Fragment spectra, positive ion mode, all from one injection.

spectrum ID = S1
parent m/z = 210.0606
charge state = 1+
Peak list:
m_z = 74.9738, I = 88 / m_z = 91.0732, I = 84 / m_z = 115.0014, I = 161, assignment = C4H3O4+ loss of C2H9NO3 / m_z = 129.0172, I = 321, assignment = C5H5O4+ loss of CH7NO3
m_z = 136.0761, I = 84 / m_z = 143.0138, I = 218 / m_z = 144.9778, I = 100 / m_z = 147.0268, I = 237
m_z = 153.0138, I = 96 / m_z = 157.0160, I = 130 / m_z = 158.9743, I = 96 / m_z = 159.9943, I = 115
m_z = 163.9951, I = 111 / m_z = 166.0456, I = 100 / m_z = 168.0040, I = 88 / m_z = 173.0086, I = 96
m_z = 175.0241, I = 999, assignment = C6H7O6+ loss of H2O + NH3 / m_z = 177.0029, I = 92 / m_z = 180.8900, I = 84 / m_z = 181.0025, I = 80
m_z = 185.0462, I = 88 / m_z = 188.9264, I = 73 / m_z = 189.0047, I = 207 / m_z = 191.0372, I = 84
m_z = 193.0027, I = 145 / m_z = 193.0317, I = 539 / m_z = 195.0983, I = 73 / m_z = 210.0596, I = 302, assignment = precursor
Call: The ion is C6H12NO7+. (p = 0.99). tR 20 s.
Ranked candidates for C6H8O7 [M+NH4]+: 15% Citric acid, O=C(O)CC(O)(CC(=O)O)C(=O)O; 85% not listed

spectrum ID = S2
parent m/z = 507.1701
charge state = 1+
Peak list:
m_z = 85.0290, I = 21 / m_z = 137.0596, I = 31 / m_z = 141.0535, I = 44, assignment = C7H9O3+ / m_z = 145.0504, I = 35
m_z = 163.0601, I = 25 / m_z = 165.0529, I = 101 / m_z = 166.0580, I = 16 / m_z = 175.0341, I = 11
m_z = 181.0854, I = 11 / m_z = 183.0647, I = 999, assignment = C9H11O4+ / m_z = 184.0680, I = 89 / m_z = 207.0636, I = 62, assignment = C11H11O4+
m_z = 208.0691, I = 17 / m_z = 345.1172, I = 109, assignment = C15H21O9+ loss of C6H10O5 / m_z = 346.1327, I = 15 / m_z = 369.1120, I = 13
m_z = 504.2197, I = 12
Call: C21H31O14+; most likely C21H30O14 as [M+H]+. No structure assigned. (p = 1.00). tR 126 s.

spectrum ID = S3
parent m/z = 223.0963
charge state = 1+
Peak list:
m_z = 85.0607, I = 71 / m_z = 97.9652, I = 41 / m_z = 105.0333, I = 43, assignment = C7H5O+ loss of C5H10O3 / m_z = 121.0282, I = 999, assignment = C7H5O2+ loss of C5H10O2
m_z = 122.0310, I = 77 / m_z = 122.9481, I = 24 / m_z = 129.9944, I = 49 / m_z = 141.9654, I = 27
m_z = 173.9866, I = 45 / m_z = 176.9826, I = 179 / m_z = 184.9729, I = 31 / m_z = 190.0273, I = 80
m_z = 191.0289, I = 31 / m_z = 192.0637, I = 43 / m_z = 198.9531, I = 35 / m_z = 199.0064, I = 31
m_z = 199.9939, I = 120 / m_z = 200.9939, I = 41 / m_z = 204.1857, I = 27 / m_z = 205.0531, I = 43
m_z = 205.0847, I = 47, assignment = C12H13O3+ loss of H2O / m_z = 208.0340, I = 75 / m_z = 213.0758, I = 31 / m_z = 216.9700, I = 26
m_z = 223.0952, I = 516, assignment = precursor
Call: The ion is C12H15O4+. (p = 0.93). tR 153 s.

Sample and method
Organism: Citrus sinensis
Instrument: maXis 4G
Preparation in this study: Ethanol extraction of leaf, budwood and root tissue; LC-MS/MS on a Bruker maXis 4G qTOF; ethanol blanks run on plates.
Strain: Hamlin scion
Setting: orchard grove
Material: Roots
Disease rating: 1.5
Health: Survivor
Extract: ethanol
Genotype: rootstock Swingle
Title: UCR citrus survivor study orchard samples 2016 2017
